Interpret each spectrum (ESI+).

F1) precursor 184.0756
[60.0814, 9] C3H10N+ (loss of C2H5O4P);
[60.9582, 1];
[72.0811, 1];
[86.0967, 42] C5H12N+ (loss of H3PO4);
[98.9842, 1];
[101.9842, 1];
[104.1071, 1];
[113.1073, 1];
[118.9677, 3];
[119.9681, 2];
[125.0001, 27] C2H6O4P+ (loss of C3H9N);
[141.9835, 3];
[184.0737, 100] C5H15NO4P+ precursor
What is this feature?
Composition C5H15NO4P+; not identified further. Retention time: 652 s.

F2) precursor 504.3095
[55.0549, 4];
[57.0341, 4] C3H5O+;
[67.0547, 17] C5H7+;
[69.0704, 6] C5H9+;
[79.0546, 6] C6H7+;
[81.0702, 18] C6H9+;
[83.0856, 4];
[91.0545, 4] C7H7+;
[93.0701, 10] C7H9+;
[95.0858, 15] C7H11+;
[104.1071, 3];
[105.0704, 4];
[107.0857, 8] C8H11+;
[109.1015, 5] C8H13+;
[121.1014, 5] C9H13+;
[133.1018, 3];
[135.1173, 5] C10H15+;
[363.2900, 100] C23H39O3+ (loss of C2H8NO4P)
What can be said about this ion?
Lipid: LPE 20:3 (C25H46NO7P, [M+H]+). Double-bond position and branching are not determined. Retention time: 652 s.

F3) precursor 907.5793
[57.0705, 3];
[62.0606, 24] C2H8NO+;
[71.0860, 2];
[85.1014, 2];
[95.0857, 3];
[155.0107, 6] C3H8O5P+;
[216.0636, 2];
[282.2798, 7] C18H36NO+;
[313.2743, 100] C19H37O3+;
[393.2409, 5] C19H38O6P+;
[436.2832, 18] C21H43NO6P+;
[454.2936, 24] C21H45NO7P+
Best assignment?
Composition C42H89N2O14P2+; not identified further. Retention time: 655 s.

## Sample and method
Mass spectrometer: Q Exactive
Material: Mayonnaise
Method: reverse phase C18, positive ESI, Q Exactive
Extract: methanol-water 1:1
Title: Burger ingredients common human diet
Tags: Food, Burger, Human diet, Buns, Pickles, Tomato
